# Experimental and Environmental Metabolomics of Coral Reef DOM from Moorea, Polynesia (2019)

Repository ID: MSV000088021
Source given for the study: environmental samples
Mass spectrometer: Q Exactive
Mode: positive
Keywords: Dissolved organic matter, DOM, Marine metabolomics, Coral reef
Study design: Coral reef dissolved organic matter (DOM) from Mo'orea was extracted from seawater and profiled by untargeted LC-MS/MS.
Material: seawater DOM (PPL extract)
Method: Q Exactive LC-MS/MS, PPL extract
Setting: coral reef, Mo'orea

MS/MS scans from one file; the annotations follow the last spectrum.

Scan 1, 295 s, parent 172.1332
1. 79.0544[5] (C6H7+)
2. 81.0700[22] (C6H9+)
3. 95.0855[100] (C7H11+)
4. 97.1012[4]
5. 98.0965[11] (C6H12N+)
6. 105.0699[3]
7. 109.1012[3]
8. 120.0808[4] (C8H10N+)
9. 122.0965[3]
10. 123.0804[41] (C8H11O+)
11. 140.1070[15] (C8H14NO+)
12. 172.1332[24] (precursor)
Scan 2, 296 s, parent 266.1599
1. 83.0493[12] (C5H7O+)
2. 97.0649[8] (C6H9O+)
3. 111.0441[74] (C6H7O2+)
4. 115.0754[51] (C6H11O2+)
5. 129.0547[37] (C6H9O3+)
6. 143.0703[63] (C7H11O3+)
7. 155.0703[33] (C8H11O3+)
8. 161.0810[69] (C7H13O4+)
9. 173.0810[33] (C8H13O4+)
10. 187.0966[58] (C9H15O4+)
11. 199.0965[5] (C10H15O4+)
12. 217.1073[100] (C10H17O5+)
13. 249.1333[19] (C11H21O6+)
Scan 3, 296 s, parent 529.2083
1. 136.0757[17] (C8H10NO+)
2. 248.1079[14] (C17H14NO+)
3. 260.1065[6] (C18H14NO+)
4. 265.1338[4] (C17H17N2O+)
5. 277.1340[17] (C18H17N2O+)
6. 292.1451[6] (C18H18N3O+)
7. 321.0853[5]
8. 321.1236[100] (C19H17N2O3+)
9. 338.1501[37] (C19H20N3O3+)
10. 466.1785[4]
11. 476.1606[4] (C29H22N3O4+)
12. 484.1856[16]
13. 501.2131[9] (C28H29N4O5+)
14. 529.2144[16] (precursor)
Scan 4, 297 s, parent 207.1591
1. 87.0805[35] (C5H11O+)
2. 89.0598[100] (C4H9O2+)
3. 105.0697[15] (C8H9+)
4. 107.0705[28] (C4H11O3+)
5. 119.0855[18] (C9H11+)
6. 123.0805[14] (C8H11O+)
7. 131.1067[26] (C7H15O2+)
8. 147.0806[17]
9. 147.1164[15]
10. 149.0962[39]
11. 149.1170[26] (C7H17O3+)
12. 161.0959[22]
13. 189.0896[15]
14. 189.1271[17]
Scan 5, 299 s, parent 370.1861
1. 117.0546[29] (C5H9O3+)
2. 243.1382[28] (C16H19O2+)
3. 271.1337[34] (C17H19O3+)
4. 275.1285[25] (C16H19O4+)
5. 289.1083[24]
6. 289.1444[52] (C17H21O4+)
7. 307.1186[35] (C16H19O6+)
8. 307.1555[43]
9. 317.1396[50]
10. 335.1128[42]
11. 335.1501[100] (C18H23O6+)
12. 353.1234[48]
13. 353.1611[69]
14. 370.1880[41] (precursor)
Scan 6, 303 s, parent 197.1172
1. 91.0542[4] (C7H7+)
2. 93.0699[10] (C7H9+)
3. 95.0491[4] (C6H7O+)
4. 105.0699[6] (C8H9+)
5. 107.0855[34] (C8H11+)
6. 119.0855[5] (C9H11+)
7. 121.0648[4] (C8H9O+)
8. 133.1012[33] (C10H13+)
9. 135.1168[55] (C10H15+)
10. 137.0961[4] (C9H13O+)
11. 151.1118[5] (C10H15O+)
12. 161.0961[30] (C11H13O+)
13. 179.1066[99] (C11H15O2+)
14. 197.1171[100] (precursor)
Scan 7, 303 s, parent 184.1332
1. 79.0544[16] (C6H7+)
2. 81.0700[30] (C6H9+)
3. 93.0699[39] (C7H9+)
4. 95.0856[17] (C7H11+)
5. 97.0648[17] (C6H9O+)
6. 97.1012[33] (C7H13+)
7. 100.0757[13]
8. 107.0856[16] (C8H11+)
9. 121.1012[100] (C9H13+)
10. 138.1277[56] (C9H16N+)
11. 139.1118[56] (C9H15O+)
12. 149.0962[19] (C10H13O+)
13. 156.1383[22] (C9H18NO+)
14. 184.1332[88] (precursor)
Scan 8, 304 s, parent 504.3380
1. 81.0701[21] (C6H9+)
2. 85.0652[6] (C5H9O+)
3. 87.0442[23] (C4H7O2+)
4. 89.0598[100] (C4H9O2+)
5. 99.0445[8] (C5H7O2+)
6. 99.0804[34] (C6H11O+)
7. 133.0860[79] (C6H13O3+)
8. 141.0916[7] (C8H13O2+)
9. 143.1069[36] (C8H15O2+)
10. 161.1179[7] (C8H17O3+)
11. 177.1121[23] (C8H17O4+)
12. 327.2034[8]
13. 451.1601[6]
14. 487.3120[56] (C22H47O11+)
Scan 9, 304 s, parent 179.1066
1. 91.0541[12] (C7H7+)
2. 93.0699[15] (C7H9+)
3. 95.0488[9] (C6H7O+)
4. 105.0700[17] (C8H9+)
5. 107.0856[21] (C8H11+)
6. 119.0857[17] (C9H11+)
7. 121.0643[12] (C8H9O+)
8. 133.0649[31] (C9H9O+)
9. 133.1011[45] (C10H13+)
10. 137.0595[10] (C8H9O2+)
11. 137.0963[25] (C9H13O+)
12. 161.0598[18]
13. 161.0962[33] (C11H13O+)
14. 179.1059[100] (precursor)
Scan 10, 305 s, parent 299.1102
1. 127.0366[4] (C4H8NaO3+)
2. 195.0629[20] (C8H12NaO4+)
3. 213.0734[36] (C8H14NaO5+)
4. 299.1103[100] (precursor)
Scan 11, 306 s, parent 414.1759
1. 85.0649[29] (C5H9O+)
2. 87.0442[70] (C4H7O2+)
3. 89.0598[100] (C4H9O2+)
4. 131.0703[34] (C6H11O3+)
5. 133.0860[72] (C6H13O3+)
6. 177.1120[30] (C8H17O4+)
7. 315.1227[29] (C18H19O5+)
8. 333.1335[37] (C18H21O6+)
9. 351.1441[35] (C18H23O7+)
10. 361.1276[37] (C19H21O7+)
11. 361.1659[38]
12. 379.1384[56] (C19H23O8+)
13. 379.1764[32]
14. 397.1458[33]
Scan 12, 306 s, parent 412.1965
1. 99.0441[34] (C5H7O2+)
2. 210.1494[46] (C12H20NO2+)
3. 285.1490[28] (C18H21O3+)
4. 313.1435[40] (C19H21O4+)
5. 317.1388[25] (C18H21O5+)
6. 331.1177[28] (C18H19O6+)
7. 331.1547[50] (C19H23O5+)
8. 349.1283[26] (C18H21O7+)
9. 349.1659[37]
10. 359.1495[50] (C20H23O6+)
11. 377.1215[40]
12. 377.1603[100] (C20H25O7+)
13. 395.1319[26]
14. 395.1744[57]
Scan 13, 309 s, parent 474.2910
1. 81.0701[27] (C6H9+)
2. 87.0442[31] (C4H7O2+)
3. 89.0598[100] (C4H9O2+)
4. 99.0805[48] (C6H11O+)
5. 103.0390[65] (C4H7O3+)
6. 133.0860[80] (C6H13O3+)
7. 143.1066[44] (C8H15O2+)
8. 187.1331[19] (C10H19O3+)
9. 375.1422[11]
10. 393.1552[17]
11. 403.1388[13]
12. 421.1923[11]
13. 439.1575[18]
14. 457.2610[25]
Scan 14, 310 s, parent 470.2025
1. 95.0492[12] (C6H7O+)
2. 107.0855[15] (C8H11+)
3. 139.0754[100] (C8H11O2+)
4. 141.0548[19] (C7H9O3+)
5. 179.1066[46] (C11H15O2+)
6. 343.1550[16] (C20H23O5+)
7. 371.1488[27] (C21H23O6+)
8. 371.1869[14]
9. 389.1602[29] (C21H25O7+)
10. 399.1430[15] (C22H23O7+)
11. 407.1717[21]
12. 417.1523[29]
13. 435.1653[35] (C22H27O9+)
14. 453.1822[19]
Scan 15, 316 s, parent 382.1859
1. 99.0442[36] (C5H7O2+)
2. 231.1388[23] (C15H19O2+)
3. 273.1483[24] (C17H21O3+)
4. 283.1331[35] (C18H19O3+)
5. 301.1435[70] (C18H21O4+)
6. 319.1544[57] (C18H23O5+)
7. 329.1386[64] (C19H21O5+)
8. 329.1757[29]
9. 347.1122[34]
10. 347.1494[98] (C19H23O6+)
11. 347.1860[31]
12. 365.1222[29]
13. 365.1596[100] (C19H25O7+)
14. 382.1854[41] (precursor)
Scan 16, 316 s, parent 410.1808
1. 183.1174[37] (C14H15+)
2. 229.1223[89] (C15H17O2+)
3. 257.1540[31] (C17H21O2+)
4. 275.1268[31]
5. 301.1433[27] (C18H21O4+)
6. 303.1592[62] (C18H23O4+)
7. 329.1387[51] (C19H21O5+)
8. 329.1749[28]
9. 347.1494[56] (C19H23O6+)
10. 357.1330[44] (C20H21O6+)
11. 375.1440[100] (C20H23O7+)
12. 375.1823[44]
13. 393.1522[85]
14. 410.1748[42]
Scan 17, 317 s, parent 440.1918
1. 297.1493[18] (C19H21O3+)
2. 313.1446[26] (C19H21O4+)
3. 331.1552[21] (C19H23O5+)
4. 341.1378[35] (C20H21O5+)
5. 341.1760[21]
6. 345.1347[22]
7. 359.1491[61] (C20H23O6+)
8. 369.1703[22]
9. 377.1598[53] (C20H25O7+)
10. 387.1396[52]
11. 387.1816[26]
12. 405.1539[100] (C21H25O8+)
13. 423.1646[54] (C21H27O9+)
14. 440.1864[22]
Scan 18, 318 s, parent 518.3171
1. 81.0702[18] (C6H9+)
2. 87.0442[25] (C4H7O2+)
3. 89.0598[100] (C4H9O2+)
4. 99.0442[5] (C5H7O2+)
5. 99.0805[40] (C6H11O+)
6. 103.0391[60] (C4H7O3+)
7. 133.0860[79] (C6H13O3+)
8. 143.1069[26] (C8H15O2+)
9. 177.1124[17] (C8H17O4+)
10. 187.1328[16] (C10H19O3+)
11. 307.1738[6]
12. 337.1404[6]
13. 419.1727[5]
14. 501.2886[22]
Scan 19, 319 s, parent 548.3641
1. 81.0701[13] (C6H9+)
2. 87.0442[16] (C4H7O2+)
3. 89.0598[100] (C4H9O2+)
4. 99.0805[37] (C6H11O+)
5. 107.0705[4] (C4H11O3+)
6. 133.0860[70] (C6H13O3+)
7. 143.1068[21] (C8H15O2+)
8. 177.1122[19] (C8H17O4+)
9. 187.1328[13] (C10H19O3+)
10. 195.1229[5] (C8H19O5+)
11. 239.1489[6] (C10H23O6+)
12. 249.1700[3]
13. 283.1754[6] (C12H27O7+)
14. 531.3376[24] (C24H51O12+)
Scan 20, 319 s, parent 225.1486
1. 85.0286[27] (C4H5O2+)
2. 99.0441[100] (C5H7O2+)
3. 107.0856[38] (C8H11+)
4. 109.0649[35] (C7H9O+)
5. 121.1013[25] (C9H13+)
6. 123.0806[28] (C8H11O+)
7. 123.1168[21] (C9H15+)
8. 137.0962[23] (C9H13O+)
9. 149.0963[42] (C10H13O+)
10. 167.1069[44] (C10H15O2+)
11. 183.1384[32] (C11H19O2+)
12. 189.1274[21] (C13H17O+)
13. 207.1380[97] (C13H19O2+)
14. 225.1474[40] (precursor)

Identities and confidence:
1 (172.1332): Composition C9H18NO2+; not identified further.
2 (266.1599): Likely formula C11H20O6 ([M+NH4]+, ion C11H24NO6+).
Possible structures for C11H20O6 [M+NH4]+ (probability): 0.15 6-O-[2-(2-hydroxyethoxy)ethyl] 1-O-methyl hexanedioate, COC(=O)CCCCC(=O)OCCOCCO (in silico); 0.03 O=C(O)CCCCCC(=O)OCCOCCO (in silico); 0.82 other
3 (529.2083): Likely formula C29H28N4O6 ([M+H]+, ion C29H29N4O6+). Class: Carboxylic acids and derivatives.
Possible structures for C29H28N4O6 [M+H]+ (probability): 0.07 NC1Cc2ccc(O)c(c2)-c2ccc3[nH]cc(c3c2)CC(C(=O)O)NC(=O)C(Cc2ccc(O)cc2)NC1=O (in silico); 0.05 NC1Cc2ccc(O)c(c2)-n2cc(c3ccccc32)CC(C(=O)O)NC(=O)C(Cc2ccc(O)cc2)NC1=O; 0.88 other
4 (207.1591): Likely formula C10H22O4 ([M+H]+, ion C10H23O4+). Class: Organooxygen compounds.
5 (370.1861): Likely formula C18H24O7 ([M+NH4]+, ion C18H28NO7+).
6 (197.1172): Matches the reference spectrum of Loliolide. Formula C11H16O3, ion [M+H]+, structure CC1(C)CC(O)CC2(C)OC(=O)C=C12. Belongs to Benzofurans.
7 (184.1332): Level 3: related to the [M+H-H2O]+ ion of Sebacic acid, O=C(O)CCCCCCCCC(=O)O, with +HN -O (-0.9840 Da). Ion formula C10H18NO2+. The formula is firmer than the structure.
8 (504.3380): Likely formula C22H46O11 ([M+NH4]+, ion C22H50NO11+). Class: Organooxygen compounds.
9 (179.1066): Composition C11H15O2+; not identified further.
10 (299.1102): Likely formula C12H20O7 ([M+Na]+, ion C12H20NaO7+).
Possible structures for C12H20O7 [M+Na]+ (probability): 0.49 3R-[3R-(3R-Hydroxybutyryloxy)-butyryloxy)buteric acid, CC(O)CC(=O)OC(C)CC(=O)OC(C)CC(=O)O; 0.51 other
11 (414.1759): Likely formula C19H24O9 ([M+NH4]+, ion C19H28NO9+).
12 (412.1965): Composition C20H30NO8+; not identified further.
13 (474.2910): Likely formula C20H40O11 ([M+NH4]+, ion C20H44NO11+).
14 (470.2025): Likely formula C22H28O10 ([M+NH4]+, ion C22H32NO10+).
15 (382.1859): Composition C19H28NO7+; not identified further.
16 (410.1808): Likely formula C20H24O8 ([M+NH4]+, ion C20H28NO8+).
17 (440.1918): Likely formula C21H26O9 ([M+NH4]+, ion C21H30NO9+).
18 (518.3171): Likely formula C22H44O12 ([M+NH4]+, ion C22H48NO12+).
19 (548.3641): Likely formula C24H50O12 ([M+NH4]+, ion C24H54NO12+). Class: Organooxygen compounds.
20 (225.1486): Composition C13H21O3+; not identified further.
